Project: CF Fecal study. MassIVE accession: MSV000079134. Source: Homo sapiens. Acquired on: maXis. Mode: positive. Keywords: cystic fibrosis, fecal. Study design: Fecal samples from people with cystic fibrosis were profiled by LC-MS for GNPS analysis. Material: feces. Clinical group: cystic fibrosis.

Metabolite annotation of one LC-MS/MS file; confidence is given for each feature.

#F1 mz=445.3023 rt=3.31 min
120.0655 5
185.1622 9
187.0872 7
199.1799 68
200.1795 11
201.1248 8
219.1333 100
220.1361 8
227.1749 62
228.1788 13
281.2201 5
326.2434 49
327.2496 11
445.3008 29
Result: Likely formula C21H40N4O6 ([M+H]+, ion C21H41N4O6+). Estimated probability 0.99.
Peak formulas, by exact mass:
  m/z 120.0655 C4H10NO3+
  m/z 187.0872 C11H11N2O+
  m/z 199.1799 C11H23N2O+
  m/z 219.1333 C9H19N2O4+
  m/z 227.1749 C12H23N2O2+
  m/z 281.2201 C16H29N2O2+
  m/z 326.2434 C17H32N3O3+
  m/z 445.3008 C21H41N4O6+ (precursor)
Structure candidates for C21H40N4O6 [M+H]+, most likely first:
  CCC(C)C(NC(=O)C(N)CC(C)C)C(=O)NC(C(=O)NC(C(=O)O)C(C)O)C(C)C (in silico): 0.09
  CCC(C)C(N)C(=O)NC(CC(C)C)C(=O)NC(C(=O)NC(C(=O)O)C(C)O)C(C)C (in silico): 0.03
  CCC(C)C(N)C(=O)NC(C(=O)NC(C(=O)NC(C(=O)O)C(C)O)C(C)C)C(C)CC (in silico): 0.03
  not listed: 0.85

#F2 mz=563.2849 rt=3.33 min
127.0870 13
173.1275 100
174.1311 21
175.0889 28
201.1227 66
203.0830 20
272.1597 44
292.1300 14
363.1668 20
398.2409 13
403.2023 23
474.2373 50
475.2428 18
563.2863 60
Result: Likely formula C23H42N6O8S ([M+H]+, ion C23H43N6O8S+). Estimated probability 0.94.
Peak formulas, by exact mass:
  m/z 127.0870 C6H11N2O+
  m/z 173.1275 C8H17N2O2+
  m/z 175.0889 C7H15N2OS+
  m/z 201.1227 C9H17N2O3+
  m/z 272.1597 C12H22N3O4+
  m/z 474.2373 C20H36N5O6S+ loss of C3H7NO2
  m/z 563.2863 C23H43N6O8S+ (precursor)

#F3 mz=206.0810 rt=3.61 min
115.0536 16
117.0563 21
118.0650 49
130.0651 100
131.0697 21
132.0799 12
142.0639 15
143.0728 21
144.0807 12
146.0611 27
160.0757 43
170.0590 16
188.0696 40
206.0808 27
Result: C11H11NO3, seen as [M+H]+. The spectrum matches Indolelactic acid, O=C(O)C(O)Cc1c[nH]c2ccccc12 (MSI level 2).
Peak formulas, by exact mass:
  m/z 115.0536 C9H7+ loss of C2H5NO3
  m/z 117.0563 C8H7N+•
  m/z 118.0650 C8H8N+ (*c1c[nH]c2ccccc12)
  m/z 130.0651 C9H8N+ indolylmethyl (quinolinium)
  m/z 132.0799 C9H10N+ (*Cc1c[nH]c2ccccc12)
  m/z 142.0639 C10H8N+ loss of CH2O2 + H2O
  m/z 143.0728 C10H9N+•
  m/z 144.0807 C10H10N+ loss of CH2O3
  m/z 160.0757 C10H10NO+ loss of CH2O2
  m/z 170.0590 C11H8NO+ loss of 2 H2O
  m/z 188.0696 C11H10NO2+ loss of H2O
  m/z 206.0808 C11H12NO3+ (precursor)

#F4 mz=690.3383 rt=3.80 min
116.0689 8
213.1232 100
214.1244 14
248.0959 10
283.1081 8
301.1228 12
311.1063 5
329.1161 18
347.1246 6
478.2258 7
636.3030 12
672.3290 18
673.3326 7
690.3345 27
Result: Ion C37H43F3N7O3+; neutral C37H42F3N7O3, RDBE 19; structure open.
Peak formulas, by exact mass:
  m/z 213.1232 C10H17N2O3+
  m/z 636.3030 C37H37F3N7+ loss of 3 H2O
  m/z 672.3290 C37H41F3N7O2+ loss of H2O
  m/z 690.3345 C37H43F3N7O3+ (precursor)

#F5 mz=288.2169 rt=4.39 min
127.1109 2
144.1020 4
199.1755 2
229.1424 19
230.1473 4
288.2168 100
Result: Composition C15H30NO4+; not identified further. Estimated probability 1.00.
Peak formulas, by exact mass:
  m/z 127.1109 C8H15O+
  m/z 144.1020 C7H14NO2+
  m/z 229.1424 C12H21O4+ loss of C3H9N
  m/z 288.2168 C15H30NO4+ (precursor)

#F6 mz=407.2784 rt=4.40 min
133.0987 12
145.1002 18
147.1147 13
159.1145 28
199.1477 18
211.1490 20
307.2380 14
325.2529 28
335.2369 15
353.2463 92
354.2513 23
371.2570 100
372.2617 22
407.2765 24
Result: Composition C24H39O5+; not identified further. Class: Steroids and steroid derivatives. Estimated probability 1.00.
Peak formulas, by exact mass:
  m/z 145.1002 C11H13+
  m/z 199.1477 C15H19+
  m/z 211.1490 C16H19+
  m/z 325.2529 C23H33O+ loss of CH6O4
  m/z 335.2369 C24H31O+ loss of H8O4
  m/z 353.2463 C24H33O2+ loss of 3 H2O
  m/z 371.2570 C24H35O3+ loss of 2 H2O
  m/z 407.2765 C24H39O5+ (precursor)

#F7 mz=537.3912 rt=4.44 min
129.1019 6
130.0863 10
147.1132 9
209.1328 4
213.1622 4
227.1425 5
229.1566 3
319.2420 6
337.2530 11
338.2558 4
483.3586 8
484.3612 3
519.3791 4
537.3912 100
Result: Neutral formula C30H52N2O6 ([M+H]+); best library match Lys-CA, SMILES CC(CCC(=O)NC(CCCCN)C(=O)O)C1CCC2C3C(O)CC4CC(O)CCC4(C)C3CC(O)C12C.
Peak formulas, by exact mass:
  m/z 129.1019 C6H13N2O+
  m/z 130.0863 C6H12NO2+ (*C(CCCCN)C(=O)O)
  m/z 147.1132 C6H15N2O2+ (*NC(CCCCN)C(=O)O)
  m/z 209.1328 C16H17+
  m/z 213.1622 C16H21+
  m/z 227.1425 C16H19O+
  m/z 483.3586 C30H47N2O3+ loss of 3 H2O
  m/z 519.3791 C30H51N2O5+ loss of H2O
  m/z 537.3912 C30H53N2O6+ (precursor)

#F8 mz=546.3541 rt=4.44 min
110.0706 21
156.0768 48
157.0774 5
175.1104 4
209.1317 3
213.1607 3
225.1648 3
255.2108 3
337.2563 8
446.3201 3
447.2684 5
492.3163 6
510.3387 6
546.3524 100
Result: Likely formula C30H47N3O6 ([M+H]+, ion C30H48N3O6+). Class: Steroids and steroid derivatives. Estimated probability 0.94.
Peak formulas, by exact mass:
  m/z 110.0706 C5H8N3+
  m/z 156.0768 C6H10N3O2+
  m/z 175.1104 C12H15O+
  m/z 209.1317 C16H17+
  m/z 213.1607 C11H21N2O2+
  m/z 255.2108 C19H27+
  m/z 446.3201 C22H44N3O6+
  m/z 492.3163 C27H44N2O6+•
  m/z 546.3524 C30H48N3O6+ (precursor)
Structure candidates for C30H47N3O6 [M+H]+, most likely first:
  His-CA, CC(CCC(=O)NC(Cc1cnc[nH]1)C(=O)O)C1CCC2C3C(O)CC4CC(O)CCC4(C)C3CC(O)C12C: 0.14
  His-bMCA, CC(CCC(=O)NC(Cc1cnc[nH]1)C(=O)O)C1CCC2C3C(O)C(O)C4CC(O)CCC4(C)C3CCC12C (in silico): 0.08
  not listed: 0.78

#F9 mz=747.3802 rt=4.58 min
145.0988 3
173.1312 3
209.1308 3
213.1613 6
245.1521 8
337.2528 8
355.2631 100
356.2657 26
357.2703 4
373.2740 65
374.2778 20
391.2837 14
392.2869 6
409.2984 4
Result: Likely formula C36H58O16 ([M+H]+, ion C36H59O16+). Estimated probability 0.97.
Peak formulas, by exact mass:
  m/z 245.1521 C16H21O2+
  m/z 337.2528 C24H33O+
  m/z 355.2631 C24H35O2+
  m/z 373.2740 C24H37O3+
  m/z 391.2837 C24H39O4+
Structure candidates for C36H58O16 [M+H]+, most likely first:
  CC(CCC(=O)O)C1CCC2C3C(O)CC4CC(OC5OC(C(=O)O)C(OC6OC(CO)C(O)C(O)C6O)C(O)C5O)CCC4(C)C3CC(O)C12C (in silico): 0.09
  CC(CCC(=O)O)C1CCC2C3C(O)CC4CC(OC5OC(C(=O)O)C(O)C(OC6OC(CO)C(O)C(O)C6O)C5O)CCC4(C)C3CC(O)C12C (in silico): 0.07
  not listed: 0.84

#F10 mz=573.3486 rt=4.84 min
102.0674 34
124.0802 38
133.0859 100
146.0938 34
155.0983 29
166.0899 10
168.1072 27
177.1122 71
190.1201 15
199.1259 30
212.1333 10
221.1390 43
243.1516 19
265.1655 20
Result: Composition C26H53O13+; not identified further. Another ion of the same compound would help confirm this. Estimated probability 0.93.
Peak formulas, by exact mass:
  m/z 133.0859 C6H13O3+
  m/z 177.1122 C8H17O4+
  m/z 221.1390 C10H21O5+
  m/z 265.1655 C12H25O6+

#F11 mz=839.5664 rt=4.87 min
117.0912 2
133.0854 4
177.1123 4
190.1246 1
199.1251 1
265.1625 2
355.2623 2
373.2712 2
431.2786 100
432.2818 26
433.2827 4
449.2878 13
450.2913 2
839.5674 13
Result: Composition C48H80NaO10+; not identified further. Estimated probability 1.00.

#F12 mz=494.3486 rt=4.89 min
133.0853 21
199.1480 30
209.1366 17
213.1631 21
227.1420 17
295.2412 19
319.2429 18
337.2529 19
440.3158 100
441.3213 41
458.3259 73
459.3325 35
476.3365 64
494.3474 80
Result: Likely formula C28H47NO6 ([M+H]+, ion C28H48NO6+). Estimated probability 0.87.
Peak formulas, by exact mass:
  m/z 199.1480 C15H19+
  m/z 209.1366 C9H21O5+
  m/z 213.1631 C16H21+
  m/z 227.1420 C16H19O+
  m/z 440.3158 C28H42NO3+ loss of 3 H2O
  m/z 458.3259 C28H44NO4+ loss of 2 H2O
  m/z 459.3325 C28H45NO4+•
  m/z 476.3365 C28H46NO5+ loss of H2O
  m/z 494.3474 C28H48NO6+ (precursor)

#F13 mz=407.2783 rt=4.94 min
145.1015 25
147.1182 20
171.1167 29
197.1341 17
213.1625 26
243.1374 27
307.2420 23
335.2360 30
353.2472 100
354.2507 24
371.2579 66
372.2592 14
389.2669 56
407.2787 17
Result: Composition C24H39O5+; not identified further. Class: Steroids and steroid derivatives. Estimated probability 1.00.
Peak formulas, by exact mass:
  m/z 145.1015 C11H13+
  m/z 171.1167 C13H15+
  m/z 213.1625 C16H21+
  m/z 307.2420 C23H31+
  m/z 335.2360 C24H31O+ loss of H8O4
  m/z 353.2472 C24H33O2+ loss of 3 H2O
  m/z 371.2579 C24H35O3+ loss of 2 H2O
  m/z 389.2669 C24H37O4+ loss of H2O
  m/z 407.2787 C24H39O5+ (precursor)

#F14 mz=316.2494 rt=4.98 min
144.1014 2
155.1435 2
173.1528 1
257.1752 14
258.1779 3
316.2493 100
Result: Composition C17H34NO4+; not identified further. Estimated probability 0.99.
Peak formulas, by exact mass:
  m/z 144.1014 C7H14NO2+
  m/z 155.1435 C10H19O+
  m/z 257.1752 C14H25O4+ loss of C3H9N
  m/z 316.2493 C17H34NO4+ (precursor)

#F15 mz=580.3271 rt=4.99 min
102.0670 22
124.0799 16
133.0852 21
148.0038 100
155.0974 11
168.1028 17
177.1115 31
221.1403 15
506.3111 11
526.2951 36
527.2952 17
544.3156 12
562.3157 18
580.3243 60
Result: Likely formula C29H51NO7S ([M+Na]+, ion C29H51NNaO7S+). Estimated probability 0.90.
Peak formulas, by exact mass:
  m/z 148.0038 C2H7NNaO3S+
  m/z 562.3157 C29H49NNaO6S+ loss of H2O
  m/z 580.3243 C29H51NNaO7S+ (precursor)
Structure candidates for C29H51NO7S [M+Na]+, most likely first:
  CC(CCCC(C)C1CCC2C3C(O)CC4CC(O)CCC4(C)C3CC(O)C12C)C(=O)NCCS(=O)(=O)O: 0.09
  CC(CCCC(C)C1CCC2C3C(O)CC4CC(O)CC(O)C4(C)C3CCC12C)C(=O)NCCS(=O)(=O)O: 0.08
  COC1CC2CCC(C(O)CC3CC(O)CCC32C)C2CCC(C(C)CCC(=O)NCCS(=O)(=O)O)C12C: 0.04
  not listed: 0.79

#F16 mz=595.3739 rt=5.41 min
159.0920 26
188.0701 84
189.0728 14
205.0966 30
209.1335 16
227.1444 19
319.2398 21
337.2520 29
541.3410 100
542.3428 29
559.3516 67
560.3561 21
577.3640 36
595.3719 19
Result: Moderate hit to Trp-CA, CC(CCC(=O)NC(Cc1c[nH]c2ccccc12)C(=O)O)C1CCC2C3C(O)CC4CC(O)CCC4(C)C3CC(O)C12C; C35H50N2O6 as [M+H]+. The formula is firmer than the structure. Ambiguous: Trp-bMCA (CC(CCC(=O)NC(Cc1c[nH]c2ccccc12)C(=O)O)C1CCC2C3C(O)C(O)C4CC(O)CCC4(C)C3CCC12C) fits too.
Peak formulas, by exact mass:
  m/z 159.0920 C10H11N2+
  m/z 188.0701 C11H10NO2+
  m/z 205.0966 C11H13N2O2+
  m/z 319.2398 C24H31+
  m/z 337.2520 C24H33O+
  m/z 541.3410 C35H45N2O3+ loss of 3 H2O
  m/z 559.3516 C35H47N2O4+ loss of 2 H2O
  m/z 595.3719 C35H51N2O6+ (precursor)

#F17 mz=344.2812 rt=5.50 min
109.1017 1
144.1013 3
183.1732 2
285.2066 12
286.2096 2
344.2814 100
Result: Composition C19H38NO4+; not identified further. Estimated probability 0.99.
Peak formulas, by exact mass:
  m/z 109.1017 C8H13+
  m/z 144.1013 C7H14NO2+
  m/z 183.1732 C12H23O+
  m/z 285.2066 C16H29O4+ loss of C3H9N
  m/z 344.2814 C19H38NO4+ (precursor)

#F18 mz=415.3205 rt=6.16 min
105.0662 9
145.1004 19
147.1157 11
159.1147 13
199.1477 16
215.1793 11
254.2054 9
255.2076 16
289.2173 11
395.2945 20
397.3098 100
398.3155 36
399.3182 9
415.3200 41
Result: Composition C27H43O3+; not identified further. Estimated probability 1.00.
Peak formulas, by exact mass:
  m/z 145.1004 C11H13+
  m/z 147.1157 C11H15+
  m/z 199.1477 C15H19+
  m/z 215.1793 C16H23+
  m/z 289.2173 C19H29O2+
  m/z 397.3098 C27H41O2+ loss of H2O
  m/z 415.3200 C27H43O3+ (precursor)

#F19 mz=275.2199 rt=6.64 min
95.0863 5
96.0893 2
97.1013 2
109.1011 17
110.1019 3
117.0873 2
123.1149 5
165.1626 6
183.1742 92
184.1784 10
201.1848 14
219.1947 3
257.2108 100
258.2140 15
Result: Composition C15H31O4+; not identified further. Class: Glycerolipids. Estimated probability 1.00.
Peak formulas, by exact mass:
  m/z 95.0863 C7H11+
  m/z 109.1011 C8H13+
  m/z 165.1626 C12H21+
  m/z 183.1742 C12H23O+ loss of C3H8O3
  m/z 201.1848 C12H25O2+ loss of C3H6O2
  m/z 257.2108 C15H29O3+ loss of H2O

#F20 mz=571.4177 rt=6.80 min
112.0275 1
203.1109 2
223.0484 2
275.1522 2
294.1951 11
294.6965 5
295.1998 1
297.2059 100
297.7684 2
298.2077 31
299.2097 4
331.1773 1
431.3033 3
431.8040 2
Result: Composition C30H60NaO8+; not identified further. Estimated probability 0.98.
Peak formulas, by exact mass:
  m/z 297.2059 C17H29O4+

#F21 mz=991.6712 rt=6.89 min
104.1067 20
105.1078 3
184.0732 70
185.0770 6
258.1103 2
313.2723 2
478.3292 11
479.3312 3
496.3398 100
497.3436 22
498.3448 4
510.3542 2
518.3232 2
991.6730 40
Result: Composition C48H101N2O14P2+; not identified further. Class: Glycerophospholipids. Estimated probability 0.98.
Peak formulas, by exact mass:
  m/z 104.1067 C5H14NO+
  m/z 184.0732 C5H15NO4P+
  m/z 991.6730 C48H101N2O14P2+ (precursor)

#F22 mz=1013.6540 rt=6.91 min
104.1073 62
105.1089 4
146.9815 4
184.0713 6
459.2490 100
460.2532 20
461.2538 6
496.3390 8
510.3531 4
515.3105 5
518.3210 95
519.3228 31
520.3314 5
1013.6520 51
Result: Composition C48H100N2NaO14P2+; not identified further. Class: Glycerophospholipids. Estimated probability 0.99.
Peak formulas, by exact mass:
  m/z 104.1073 C5H14NO+
  m/z 146.9815 C2H5NaO4P+
  m/z 1013.6520 C48H100N2NaO14P2+ (precursor)

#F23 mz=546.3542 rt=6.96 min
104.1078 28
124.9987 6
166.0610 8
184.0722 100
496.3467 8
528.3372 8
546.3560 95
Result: LPC 20:3, C28H52NO7P, [M+H]+; lysophosphatidylcholine by its class-specific fragments. The chain is known only by its carbons and double bonds.
Peak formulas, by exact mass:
  m/z 104.1078 C5H14NO+
  m/z 124.9987 C2H6O4P+
  m/z 184.0722 C5H15NO4P+
  m/z 546.3560 C28H53NO7P+ (precursor)

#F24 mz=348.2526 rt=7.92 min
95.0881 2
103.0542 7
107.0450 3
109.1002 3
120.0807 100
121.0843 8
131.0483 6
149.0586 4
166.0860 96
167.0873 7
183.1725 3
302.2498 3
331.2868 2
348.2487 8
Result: N-Dodecanoylphenylalanine, C21H33NO3, [M+H]+, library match (level 2). SMILES CCCCCCCCCCCC(=O)NC(Cc1ccccc1)C(=O)O Chain, branch and double-bond positions are not determined.
Peak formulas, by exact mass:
  m/z 103.0542 C8H7+
  m/z 109.1002 C8H13+
  m/z 120.0807 C8H10N+
  m/z 131.0483 C9H7O+
  m/z 149.0586 C9H9O2+
  m/z 166.0860 C9H12NO2+
  m/z 348.2487 C21H34NO3+ (precursor)

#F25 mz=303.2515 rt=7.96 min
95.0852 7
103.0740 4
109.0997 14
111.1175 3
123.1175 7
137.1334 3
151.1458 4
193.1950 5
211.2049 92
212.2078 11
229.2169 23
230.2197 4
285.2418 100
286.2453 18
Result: Lipid MG 14:0 (C17H34O4, [M+H]+), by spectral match. The spectrum gives chain length, not branching or attachment site.
Peak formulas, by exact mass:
  m/z 95.0852 C7H11+
  m/z 111.1175 C8H15+
  m/z 123.1175 C9H15+
  m/z 193.1950 C14H25+
  m/z 211.2049 C14H27O+ loss of C3H8O3
  m/z 229.2169 C14H29O2+ loss of C3H6O2
  m/z 285.2418 C17H33O3+ loss of H2O

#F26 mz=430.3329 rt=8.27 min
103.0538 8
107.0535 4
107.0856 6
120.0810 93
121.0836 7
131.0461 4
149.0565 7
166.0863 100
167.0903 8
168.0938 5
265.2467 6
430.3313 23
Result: Composition C27H44NO3+; not identified further. Estimated probability 1.00.
Peak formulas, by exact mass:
  m/z 103.0538 C8H7+
  m/z 107.0856 C8H11+
  m/z 120.0810 C8H10N+
  m/z 166.0863 C9H12NO2+
  m/z 430.3313 C27H44NO3+ (precursor)

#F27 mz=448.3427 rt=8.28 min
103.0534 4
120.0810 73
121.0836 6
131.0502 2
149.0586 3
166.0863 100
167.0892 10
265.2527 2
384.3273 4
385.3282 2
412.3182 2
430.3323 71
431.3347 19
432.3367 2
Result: Composition C27H46NO4+; not identified further. Estimated probability 1.00.
Peak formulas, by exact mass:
  m/z 120.0810 C8H10N+
  m/z 166.0863 C9H12NO2+
  m/z 430.3323 C27H44NO3+ loss of H2O

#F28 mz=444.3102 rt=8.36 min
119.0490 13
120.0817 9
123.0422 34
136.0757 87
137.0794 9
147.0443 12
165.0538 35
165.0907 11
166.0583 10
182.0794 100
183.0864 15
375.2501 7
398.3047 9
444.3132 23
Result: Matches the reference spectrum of FA 18:2 amide of tyrosine: C27H41NO4, ion [M+H]+.
Peak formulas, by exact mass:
  m/z 119.0490 C8H7O+
  m/z 136.0757 C8H10NO+
  m/z 147.0443 C9H7O2+
  m/z 165.0538 C9H9O3+
  m/z 444.3132 C27H42NO4+ (precursor)

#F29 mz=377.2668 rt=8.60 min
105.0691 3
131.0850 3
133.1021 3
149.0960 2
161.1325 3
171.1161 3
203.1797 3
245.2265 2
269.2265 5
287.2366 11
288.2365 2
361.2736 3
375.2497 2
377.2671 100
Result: Lipid MG 18:2 (C21H38O4, [M+Na]+); chains and positions are not fixed. Another ion of the same compound would help confirm this. Estimated probability 0.91.
Peak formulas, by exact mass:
  m/z 105.0691 C8H9+
  m/z 131.0850 C10H11+
  m/z 149.0960 C10H13O+
  m/z 161.1325 C12H17+
  m/z 171.1161 C13H15+
  m/z 203.1797 C15H23+
  m/z 245.2265 C18H29+
  m/z 269.2265 C20H29+
  m/z 287.2366 C20H31O+ loss of CH7NaO3
  m/z 377.2671 C21H38NaO4+ (precursor)

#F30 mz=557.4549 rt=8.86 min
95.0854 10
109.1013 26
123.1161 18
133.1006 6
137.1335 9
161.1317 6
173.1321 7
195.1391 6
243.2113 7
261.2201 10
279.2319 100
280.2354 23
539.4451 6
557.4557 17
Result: Composition C36H61O4+; not identified further. Class: Fatty Acyls. Estimated probability 1.00.
Peak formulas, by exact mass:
  m/z 95.0854 C7H11+
  m/z 109.1013 C8H13+
  m/z 123.1161 C9H15+
  m/z 133.1006 C10H13+
  m/z 161.1317 C12H17+
  m/z 173.1321 C13H17+
  m/z 243.2113 C18H27+
  m/z 261.2201 C18H29O+
  m/z 279.2319 C18H31O2+
  m/z 539.4451 C36H59O3+ loss of H2O
  m/z 557.4557 C36H61O4+ (precursor)
